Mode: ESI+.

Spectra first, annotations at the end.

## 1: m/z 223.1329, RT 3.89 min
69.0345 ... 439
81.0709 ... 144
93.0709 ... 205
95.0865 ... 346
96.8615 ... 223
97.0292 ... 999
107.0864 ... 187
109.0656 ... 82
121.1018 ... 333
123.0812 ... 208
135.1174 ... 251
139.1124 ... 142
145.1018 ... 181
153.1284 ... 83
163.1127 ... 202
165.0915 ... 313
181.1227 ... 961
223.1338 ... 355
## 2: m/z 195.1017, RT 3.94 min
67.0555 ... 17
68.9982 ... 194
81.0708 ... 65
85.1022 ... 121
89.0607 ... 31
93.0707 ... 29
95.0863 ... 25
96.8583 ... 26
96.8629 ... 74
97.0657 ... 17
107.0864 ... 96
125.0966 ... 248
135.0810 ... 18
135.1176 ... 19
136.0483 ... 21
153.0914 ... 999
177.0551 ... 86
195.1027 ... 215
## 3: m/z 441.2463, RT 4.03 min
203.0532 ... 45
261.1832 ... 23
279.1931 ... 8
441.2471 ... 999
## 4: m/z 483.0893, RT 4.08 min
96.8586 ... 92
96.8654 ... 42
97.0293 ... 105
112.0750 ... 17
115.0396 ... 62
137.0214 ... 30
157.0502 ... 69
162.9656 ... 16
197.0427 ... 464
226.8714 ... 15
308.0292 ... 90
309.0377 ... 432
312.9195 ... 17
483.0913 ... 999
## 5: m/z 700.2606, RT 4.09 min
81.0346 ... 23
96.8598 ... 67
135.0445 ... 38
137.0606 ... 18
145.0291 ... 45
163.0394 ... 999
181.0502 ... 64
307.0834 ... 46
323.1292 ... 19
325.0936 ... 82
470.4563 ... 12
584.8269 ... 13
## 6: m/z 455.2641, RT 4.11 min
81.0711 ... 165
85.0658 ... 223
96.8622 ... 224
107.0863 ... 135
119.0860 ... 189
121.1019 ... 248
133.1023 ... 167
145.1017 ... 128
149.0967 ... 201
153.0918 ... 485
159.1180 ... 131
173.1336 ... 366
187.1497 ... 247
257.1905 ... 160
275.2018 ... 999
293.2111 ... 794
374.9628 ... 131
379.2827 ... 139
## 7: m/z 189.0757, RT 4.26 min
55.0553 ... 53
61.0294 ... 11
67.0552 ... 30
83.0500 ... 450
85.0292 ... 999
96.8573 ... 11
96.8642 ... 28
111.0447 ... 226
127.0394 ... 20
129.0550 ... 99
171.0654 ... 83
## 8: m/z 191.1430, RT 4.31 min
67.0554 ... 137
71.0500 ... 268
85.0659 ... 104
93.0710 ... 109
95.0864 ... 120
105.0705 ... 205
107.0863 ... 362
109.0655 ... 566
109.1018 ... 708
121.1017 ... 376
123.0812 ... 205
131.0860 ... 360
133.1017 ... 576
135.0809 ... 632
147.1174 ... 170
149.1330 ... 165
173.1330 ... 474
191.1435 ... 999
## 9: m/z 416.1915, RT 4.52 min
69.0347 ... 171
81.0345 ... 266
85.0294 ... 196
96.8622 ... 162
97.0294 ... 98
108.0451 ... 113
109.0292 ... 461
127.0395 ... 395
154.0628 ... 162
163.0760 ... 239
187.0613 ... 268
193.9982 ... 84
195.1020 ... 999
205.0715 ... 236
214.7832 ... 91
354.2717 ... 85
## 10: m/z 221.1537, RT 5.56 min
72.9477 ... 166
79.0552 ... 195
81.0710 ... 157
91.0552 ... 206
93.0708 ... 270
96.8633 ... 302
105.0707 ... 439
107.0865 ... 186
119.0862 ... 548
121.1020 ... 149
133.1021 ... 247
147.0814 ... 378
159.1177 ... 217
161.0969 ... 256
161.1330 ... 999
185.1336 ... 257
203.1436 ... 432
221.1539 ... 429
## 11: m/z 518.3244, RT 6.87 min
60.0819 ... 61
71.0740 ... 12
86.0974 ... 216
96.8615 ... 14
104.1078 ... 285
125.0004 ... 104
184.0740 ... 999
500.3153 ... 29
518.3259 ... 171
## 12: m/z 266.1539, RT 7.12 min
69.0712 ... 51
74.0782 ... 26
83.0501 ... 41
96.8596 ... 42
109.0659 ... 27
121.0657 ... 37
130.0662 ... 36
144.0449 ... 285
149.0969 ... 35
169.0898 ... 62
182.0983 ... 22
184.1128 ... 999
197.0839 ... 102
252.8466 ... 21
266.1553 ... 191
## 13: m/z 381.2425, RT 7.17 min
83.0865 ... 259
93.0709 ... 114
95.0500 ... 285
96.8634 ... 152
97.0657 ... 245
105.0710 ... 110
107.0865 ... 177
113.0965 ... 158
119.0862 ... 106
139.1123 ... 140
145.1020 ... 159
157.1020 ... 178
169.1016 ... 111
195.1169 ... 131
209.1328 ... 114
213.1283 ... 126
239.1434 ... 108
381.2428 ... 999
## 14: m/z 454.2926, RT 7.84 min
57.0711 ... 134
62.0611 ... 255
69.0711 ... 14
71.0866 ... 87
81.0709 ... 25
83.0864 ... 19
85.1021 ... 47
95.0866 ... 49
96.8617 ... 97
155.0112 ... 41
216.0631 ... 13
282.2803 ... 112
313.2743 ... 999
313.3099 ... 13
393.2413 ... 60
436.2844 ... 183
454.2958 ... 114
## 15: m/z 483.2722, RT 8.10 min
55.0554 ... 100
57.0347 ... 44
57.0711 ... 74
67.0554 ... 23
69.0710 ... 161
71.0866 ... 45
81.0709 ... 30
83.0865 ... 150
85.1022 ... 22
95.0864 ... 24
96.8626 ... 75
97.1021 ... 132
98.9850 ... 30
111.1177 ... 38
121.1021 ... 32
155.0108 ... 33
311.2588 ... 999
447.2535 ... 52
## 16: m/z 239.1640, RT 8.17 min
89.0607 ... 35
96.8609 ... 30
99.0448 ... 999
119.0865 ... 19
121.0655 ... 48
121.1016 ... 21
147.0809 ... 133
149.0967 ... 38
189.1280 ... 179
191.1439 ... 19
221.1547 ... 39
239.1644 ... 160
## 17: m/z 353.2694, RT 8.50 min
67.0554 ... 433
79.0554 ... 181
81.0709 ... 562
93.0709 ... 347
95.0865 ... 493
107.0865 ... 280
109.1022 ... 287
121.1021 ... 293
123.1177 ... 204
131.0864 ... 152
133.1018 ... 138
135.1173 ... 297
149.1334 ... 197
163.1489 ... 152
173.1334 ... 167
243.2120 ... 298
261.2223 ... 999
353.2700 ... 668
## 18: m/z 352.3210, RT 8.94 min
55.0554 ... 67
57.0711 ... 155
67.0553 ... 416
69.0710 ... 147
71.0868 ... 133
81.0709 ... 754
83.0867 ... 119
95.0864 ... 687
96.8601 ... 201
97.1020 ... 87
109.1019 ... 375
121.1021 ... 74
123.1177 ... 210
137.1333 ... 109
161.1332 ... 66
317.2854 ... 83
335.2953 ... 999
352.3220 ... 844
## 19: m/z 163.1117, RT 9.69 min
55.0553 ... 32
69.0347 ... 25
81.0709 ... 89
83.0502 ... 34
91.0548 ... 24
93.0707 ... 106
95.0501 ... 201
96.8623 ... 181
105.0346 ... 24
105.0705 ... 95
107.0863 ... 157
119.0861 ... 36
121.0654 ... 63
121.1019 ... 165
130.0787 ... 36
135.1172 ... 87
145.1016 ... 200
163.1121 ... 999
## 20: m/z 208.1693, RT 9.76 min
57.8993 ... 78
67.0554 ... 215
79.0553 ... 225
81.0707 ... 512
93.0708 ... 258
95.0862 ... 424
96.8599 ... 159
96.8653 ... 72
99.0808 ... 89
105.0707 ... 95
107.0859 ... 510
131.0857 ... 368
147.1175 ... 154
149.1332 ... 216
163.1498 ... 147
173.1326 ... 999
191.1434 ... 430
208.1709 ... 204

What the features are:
1 (223.1329): The ion is C13H19O3+. (p = 0.99).
Fragment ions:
  69.0345 C4H5O+
  81.0709 C6H9+
  93.0709 C7H9+
  95.0865 C7H11+
  97.0292 C5H5O2+
  107.0864 C8H11+
  109.0656 C7H9O+
  121.1018 C9H13+
  123.0812 C8H11O+
  135.1174 C10H15+ loss of C3H4O3
  139.1124 C9H15O+ loss of C4H4O2
  145.1018 C11H13+ loss of C2H6O3
  153.1284 C10H17O+ loss of C3H2O2
  163.1127 C11H15O+ loss of C2H4O2
  165.0915 C10H13O2+ loss of C3H6O
  181.1227 C11H17O2+ loss of C2H2O
  223.1338 C13H19O3+ (precursor)
2 (195.1017): The ion is C11H15O3+. (p = 1.00).
Fragment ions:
  68.9982 C3HO2+
  81.0708 C6H9+
  107.0864 C8H11+ loss of C3H4O3
  125.0966 C8H13O+ loss of C3H2O2
  153.0914 C9H13O2+ loss of C2H2O
  195.1027 C11H15O3+ (precursor)
3 (441.2463): C21H38NaO8+; most likely C21H38O8 as [M+Na]+. No structure assigned. (p = 0.98).
Fragment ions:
  203.0532 C6H12NaO6+
  261.1832 C15H26NaO2+
  441.2471 C21H38NaO8+ (precursor)
4 (483.0893): C22H20NaO11+; most likely C22H20O11 as [M+Na]+. No structure assigned. Likely class: Flavonoids. This ion alone may not settle the call. (p = 0.92).
Fragment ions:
  97.0293 C5H5O2+
  115.0396 C5H7O3+
  137.0214 C5H6NaO3+
  157.0502 C7H9O4+
  197.0427 C7H10NaO5+
  308.0292 C15H9NaO6+•
  309.0377 C15H10NaO6+
  483.0913 C22H20NaO11+ (precursor)
5 (700.2606): C35H42NO14+; most likely C35H38O14 as [M+NH4]+. No structure assigned. Likely class: Lignan glycosides. (p = 0.99).
Structure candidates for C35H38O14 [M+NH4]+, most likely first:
  COc1cc(C2OCC3C(c4ccc(OC5OC(COC(=O)C=Cc6ccc(O)c(O)c6)C(O)C(O)C5O)c(OC)c4)OCC23)ccc1O, p=0.24
  other, p=0.76
Fragment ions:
  145.0291 C9H5O2+
  163.0394 C9H7O3+
  181.0502 C9H9O4+
  307.0834 C15H15O7+
  325.0936 C15H17O8+
6 (455.2641): The ion is C24H39O8+. (p = 0.92).
Fragment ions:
  81.0711 C6H9+
  85.0658 C5H9O+
  107.0863 C8H11+
  119.0860 C9H11+
  121.1019 C9H13+
  133.1023 C10H13+
  145.1017 C11H13+
  149.0967 C10H13O+
  153.0918 C9H13O2+
  159.1180 C12H15+
  173.1336 C13H17+
  187.1497 C14H19+
  257.1905 C18H25O+
  275.2018 C18H27O2+
7 (189.0757): The ion is C8H13O5+.
Fragment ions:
  55.0553 C4H7+
  83.0500 C5H7O+
  85.0292 C4H5O2+
  111.0447 C6H7O2+ loss of C2H6O3
  129.0550 C6H9O3+ loss of C2H4O2
  171.0654 C8H11O4+ loss of H2O
8 (191.1430): The ion is C13H19O+. (p = 1.00).
Fragment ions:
  67.0554 C5H7+
  71.0500 C4H7O+
  85.0659 C5H9O+
  93.0710 C7H9+ loss of C6H10O
  95.0864 C7H11+ loss of C6H8O
  105.0705 C8H9+ loss of C5H10O
  107.0863 C8H11+ loss of C5H8O
  109.0655 C7H9O+ loss of C6H10
  109.1018 C8H13+ loss of C5H6O
  121.1017 C9H13+ loss of C4H6O
  123.0812 C8H11O+ loss of C5H8
  131.0860 C10H11+ loss of C3H8O
  133.1017 C10H13+ loss of C3H6O
  135.0809 C9H11O+ loss of C4H8
  147.1174 C11H15+ loss of C2H4O
  149.1330 C11H17+ loss of C2H2O
  173.1330 C13H17+ loss of H2O
  191.1435 C13H19O+ (precursor)
9 (416.1915): C19H30NO9+; most likely C19H26O9 as [M+NH4]+. No structure assigned.
Structure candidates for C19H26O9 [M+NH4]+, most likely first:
  C=CCc1cc(OC)c(OC2OC(COC(C)=O)C(O)C(O)C2O)c(OC)c1 (in silico), p=0.20
  other, p=0.80
Fragment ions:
  69.0347 C4H5O+
  81.0345 C5H5O+
  85.0294 C4H5O2+
  97.0294 C5H5O2+
  109.0292 C6H5O2+
  127.0395 C6H7O3+
  154.0628 C8H10O3+•
  163.0760 C10H11O2+
  187.0613 C8H11O5+
  195.1020 C11H15O3+
  205.0715 C8H13O6+
10 (221.1537): The ion is C14H21O2+.
Fragment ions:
  79.0552 C6H7+
  81.0710 C6H9+
  91.0552 C7H7+
  93.0708 C7H9+
  105.0707 C8H9+
  107.0865 C8H11+
  119.0862 C9H11+
  121.1020 C9H13+
  133.1021 C10H13+ loss of C4H8O2
  147.0814 C10H11O+ loss of C4H10O
  159.1177 C12H15+ loss of C2H6O2
  161.0969 C11H13O+ loss of C3H8O
  161.1330 C12H17+ loss of C2H4O2
  185.1336 C14H17+ loss of 2 H2O
  203.1436 C14H19O+ loss of H2O
  221.1539 C14H21O2+ (precursor)
11 (518.3244): LPC 18:3, C26H48NO7P, [M+H]+; lysophosphatidylcholine by its class-specific fragments.
Fragment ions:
  60.0819 C3H10N+
  86.0974 C5H12N+
  104.1078 C5H14NO+
  125.0004 C2H6O4P+
  184.0740 C5H15NO4P+
  518.3259 C26H49NO7P+ (precursor)
12 (266.1539): The ion is C18H20NO+.
Fragment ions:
  69.0712 C5H9+
  83.0501 C5H7O+
  144.0449 C9H6NO+
  184.1128 C13H14N+ loss of C5H6O
  197.0839 C13H11NO+•
  266.1553 C18H20NO+ (precursor)
13 (381.2425): The ion is C25H33O3+.
Fragment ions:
  83.0865 C6H11+
  93.0709 C7H9+
  95.0500 C6H7O+
  97.0657 C6H9O+
  105.0710 C8H9+
  107.0865 C8H11+
  113.0965 C7H13O+
  119.0862 C9H11+
  139.1123 C9H15O+
  145.1020 C11H13+
  157.1020 C12H13+
  169.1016 C13H13+
  195.1169 C15H15+
  209.1328 C16H17+
  213.1283 C15H17O+
  239.1434 C17H19O+
  381.2428 C25H33O3+ (precursor)
14 (454.2926): Lipid: LPE 16:0 (C21H44NO7P, [M+H]+).
Fragment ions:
  57.0711 C4H9+
  62.0611 C2H8NO+
  71.0866 C5H11+
  85.1021 C6H13+
  95.0866 C7H11+
  155.0112 C3H8O5P+
  282.2803 C18H36NO+
  313.2743 C19H37O3+
  393.2413 C19H38O6P+ loss of C2H7NO
  436.2844 C21H43NO6P+ loss of H2O
  454.2958 C21H45NO7P+ (precursor)
15 (483.2722): C22H44O9P+; most likely C22H43O9P as [M+H]+. No structure assigned. Likely class: Glycerophospholipids.
Fragment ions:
  55.0554 C4H7+
  57.0347 C3H5O+
  57.0711 C4H9+
  69.0710 C5H9+
  71.0866 C5H11+
  83.0865 C6H11+
  97.1021 C7H13+
  311.2588 C19H35O3+
  447.2535 C22H40O7P+ loss of 2 H2O
16 (239.1640): The ion is C14H23O3+. (p = 1.00).
Fragment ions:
  99.0448 C5H7O2+
  121.0655 C8H9O+
  189.1280 C13H17O+ loss of CH6O2
  239.1644 C14H23O3+ (precursor)
17 (353.2694): The ion is C21H37O4+. Likely class: Fatty Acyls.
Fragment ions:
  67.0554 C5H7+
  79.0554 C6H7+
  81.0709 C6H9+
  93.0709 C7H9+
  95.0865 C7H11+
  107.0865 C8H11+
  109.1022 C8H13+
  121.1021 C9H13+
  123.1177 C9H15+
  131.0864 C10H11+
  133.1018 C10H13+
  135.1173 C10H15+
  149.1334 C11H17+
  163.1489 C12H19+
  173.1334 C13H17+
  243.2120 C18H27+
  261.2223 C18H29O+ loss of C3H8O3
  353.2700 C21H37O4+ (precursor)
18 (352.3210): The ion is C22H42NO2+. Likely class: Fatty Acyls. (p = 1.00).
Fragment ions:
  55.0554 C4H7+
  57.0711 C4H9+
  67.0553 C5H7+
  69.0710 C5H9+
  71.0868 C5H11+
  81.0709 C6H9+
  83.0867 C6H11+
  95.0864 C7H11+
  97.1020 C7H13+
  109.1019 C8H13+
  121.1021 C9H13+
  123.1177 C9H15+
  137.1333 C10H17+
  161.1332 C12H17+
  317.2854 C22H37O+ loss of H2O + NH3
  335.2953 C22H39O2+ loss of NH3
  352.3220 C22H42NO2+ (precursor)
19 (163.1117): The ion is C11H15O+.
Fragment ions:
  55.0553 C4H7+
  69.0347 C4H5O+ loss of C7H10
  81.0709 C6H9+ loss of C5H6O
  83.0502 C5H7O+ loss of C6H8
  91.0548 C7H7+ loss of C4H8O
  93.0707 C7H9+ loss of C4H6O
  95.0501 C6H7O+ loss of C5H8
  105.0346 C7H5O+ loss of C4H10
  105.0705 C8H9+ loss of C3H6O
  107.0863 C8H11+ loss of C3H4O
  119.0861 C9H11+ loss of C2H4O
  121.0654 C8H9O+ loss of C3H6
  121.1019 C9H13+ loss of C2H2O
  130.0787 C10H10+•
  135.1172 C10H15+ loss of CO
  145.1016 C11H13+ loss of H2O
  163.1121 C11H15O+ (precursor)
20 (208.1693): The ion is C13H22NO+.
Fragment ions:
  67.0554 C5H7+
  79.0553 C6H7+
  81.0707 C6H9+
  93.0708 C7H9+
  95.0862 C7H11+
  99.0808 C6H11O+
  105.0707 C8H9+
  107.0859 C8H11+
  131.0857 C10H11+ loss of C3H11NO
  147.1175 C11H15+ loss of C2H7NO
  149.1332 C11H17+ loss of C2H5NO
  163.1498 C12H19+ loss of CH3NO
  173.1326 C13H17+ loss of H2O + NH3
  191.1434 C13H19O+ loss of NH3
  208.1709 C13H22NO+ (precursor)
